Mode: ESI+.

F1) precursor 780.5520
75.1007 29
86.0970 265 C5H12N+
87.0443 48 C4H7O2+
90.9772 37
92.1122 37
146.9817 370 C2H5NaO4P+
184.0734 999
284.9411 38
527.9837 39
575.5005 63
597.4828 192
722.5519 42 C42H77NO6P+
Annotation: Composition C42H80NNaO8P+; not identified further. Likely class: Glycerophospholipids. Elutes at 346 s.

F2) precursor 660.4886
83.0859 72 C6H11+
85.1016 307 C6H13+
87.0444 118 C4H7O2+
89.0603 999 C4H9O2+
133.0861 500 C6H13O3+
141.1636 71 C10H21+
154.0772 54
177.1117 89
221.2452 54
262.9212 266
263.1409 56
353.0417 57
377.7501 51
537.8921 60
Annotation: Ion C32H70NO12+, likely [M+NH4]+ of C32H66O12; structure open. Likely class: Organooxygen compounds. Elutes at 366 s.
Ranked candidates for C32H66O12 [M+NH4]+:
CCCCCCCCCCOCCOCCOCCOCCOCCOCCOCCOCCOCCOCCOCCO (0.47)
not listed (0.53)

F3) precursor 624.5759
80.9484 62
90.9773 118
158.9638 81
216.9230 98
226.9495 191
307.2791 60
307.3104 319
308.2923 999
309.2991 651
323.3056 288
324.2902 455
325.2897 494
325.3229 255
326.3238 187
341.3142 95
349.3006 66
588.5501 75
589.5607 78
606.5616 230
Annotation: Unknown. Elutes at 429 s.

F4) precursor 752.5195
86.0970 131 C5H12N+
92.1049 133
92.1260 56
146.9818 999 C2H5NaO4P+
190.9721 59 C3H5NaO6P+
234.9263 66
298.1107 61
401.0232 61
439.2165 70
513.4345 74
531.3421 66
547.4723 268 C33H64NaO4+
548.1319 61
569.4545 450
571.5203 73
693.4412 143
716.8293 64
Annotation: Ion C40H76NNaO8P+, likely [M+Na]+ of C40H76NO8P; structure open. Elutes at 440 s.

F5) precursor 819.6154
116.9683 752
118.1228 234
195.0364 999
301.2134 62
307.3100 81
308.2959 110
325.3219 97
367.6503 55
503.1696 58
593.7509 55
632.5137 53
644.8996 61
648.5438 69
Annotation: Unassigned. Elutes at 442 s.

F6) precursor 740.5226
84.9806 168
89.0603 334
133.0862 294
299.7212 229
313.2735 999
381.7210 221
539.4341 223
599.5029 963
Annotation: [M+H]+ of PE 36:4, C41H74NO8P (rule-based lipid annotation). Elutes at 461 s.

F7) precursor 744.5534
84.0529 32
86.0970 84 C5H12N+
90.9768 29
124.9999 49 C2H6O4P+
184.0733 999 C5H15NO4P+
198.0890 157 C6H17NO4P+
200.9523 221
291.7014 35
683.8599 41
Annotation: Composition C41H79NO8P+; not identified further. Elutes at 505 s.

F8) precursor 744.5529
86.0970 59 C5H12N+
105.0697 33
145.8380 30
184.0733 999 C5H15NO4P+
192.7848 32
198.0885 208
200.9521 158
339.2329 36
603.5308 54
Annotation: Composition C41H79NO8P+; not identified further. Elutes at 525 s.

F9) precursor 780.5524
86.0971 238 C5H12N+
92.1047 33
95.0866 24
124.9999 37
146.9817 408 C2H5NaO4P+
184.0733 999
192.8383 24
304.9083 27
308.3859 20
372.9007 27
388.1928 24
435.3068 22
464.1398 24
575.5024 127 C35H68NaO4+
597.4851 285
721.4750 77
Annotation: Composition C42H80NNaO8P+; not identified further. Elutes at 529 s.

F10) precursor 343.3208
79.0550 130 C6H7+
80.9487 61
81.0707 503 C6H9+
83.0862 703 C6H11+
85.0654 62 C5H9O+
85.1019 467 C6H13+
93.0704 195 C7H9+
95.0862 582 C7H11+
97.0655 285 C6H9O+
97.1018 674 C7H13+
105.0338 117
107.0860 291 C8H11+
109.1017 352 C8H13+
111.0811 276 C7H11O+
111.1171 340 C8H15+
121.1016 440 C9H13+
123.1170 228 C9H15+
125.0962 302 C8H13O+
125.1327 63 C9H17+
129.0910 126 C7H13O2+
135.1169 670 C10H15+
139.1117 312 C9H15O+
149.1325 559 C11H17+
153.1276 292 C10H17O+
163.1479 424 C12H19+
165.1635 62 C12H21+
167.1428 252 C11H19O+
171.1377 64 C10H19O2+
177.1635 322
181.1585 217 C12H21O+
191.1792 196
195.1744 68
205.1945 65
240.2313 66
247.2421 999 C18H31+
265.2528 508 C18H33O+
Annotation: Ion C21H43O3+, likely [M+H]+ of C21H42O3; structure open. Likely class: Fatty Acyls. Elutes at 534 s.

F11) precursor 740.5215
83.0856 203 C6H11+
91.0553 179 C7H7+
95.0860 316 C7H11+
103.1433 161
133.0859 344
313.2739 917
352.6703 189
599.5021 999
621.8542 276
Annotation: Fragments are those of a phosphatidylethanolamine. Mass fits PE 36:4, C41H74NO8P, as [M+H]+. Elutes at 585 s.

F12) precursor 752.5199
86.0972 112 C5H12N+
113.9339 55
146.9818 999 C2H5NaO4P+
155.9606 56
165.8908 56
184.0743 83
234.8811 54
289.3239 65
315.2602 57
547.4750 212 C35H63O4+
569.4542 419
659.1259 70
693.4560 102
Annotation: Ion C40H76NNaO8P+, likely [M+Na]+ of C40H76NO8P; structure open. Elutes at 609 s.

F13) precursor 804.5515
86.0972 227 C5H12N+
146.9818 316
184.0732 999 C5H15NO4P+
200.9520 65
288.7885 66
310.1502 58
621.4847 384
Annotation: Lipid PC 38:7 (C46H78NO8P, [M+H]+); chains and positions are not fixed. Elutes at 619 s.

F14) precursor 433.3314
85.1019 814 C6H13+
89.0603 111
90.9772 239
133.0647 105 C9H9O+
133.0858 60
147.0805 43 C10H11O+
149.0233 999 C8H5O3+
160.8489 38
296.7603 49
358.7200 52
365.3031 209
Annotation: Ion C27H45O4+, likely [M+H]+ of C27H44O4; structure open. Elutes at 649 s.

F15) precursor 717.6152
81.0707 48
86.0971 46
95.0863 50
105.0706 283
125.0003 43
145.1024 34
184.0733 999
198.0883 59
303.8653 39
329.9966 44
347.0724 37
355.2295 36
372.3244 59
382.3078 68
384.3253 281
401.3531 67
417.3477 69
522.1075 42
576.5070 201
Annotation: No confident match or formula. Elutes at 685 s.

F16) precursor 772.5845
86.0971 125 C5H12N+
125.0003 24
139.0159 34
184.0733 999 C5H15NO4P+
198.0886 217 C10H14O4+•
226.9503 27
229.2704 21
266.7434 20
304.2928 23
Annotation: Composition C43H83NO8P+; not identified further. Likely class: Glycerophospholipids. Elutes at 691 s.

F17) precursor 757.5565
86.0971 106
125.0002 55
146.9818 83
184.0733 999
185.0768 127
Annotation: Unassigned. Elutes at 697 s.

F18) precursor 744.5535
86.0970 140 C5H12N+
139.0153 111 C3H8O4P+
184.0733 452 C5H15NO4P+
198.0889 999 C6H17NO4P+
200.9522 50
603.5352 43 C39H71O4+
Annotation: Ion C41H79NO8P+, likely [M+H]+ of C41H78NO8P; structure open. Elutes at 703 s.

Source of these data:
Source: Homo sapiens
Mass spectrometer: Exactive (Thermo Scientific)
Study design: Human hepatoma HepG2 cells were treated with palmitate to model lipotoxicity and selective insulin resistance. Lipid profiles of untreated and palmitate-treated cells were compared by LC-MS lipidomics.
Extract: chloroform/methanol
Treatment: palmitate
Material: hepatoma cells
Strain: HepG2
Title: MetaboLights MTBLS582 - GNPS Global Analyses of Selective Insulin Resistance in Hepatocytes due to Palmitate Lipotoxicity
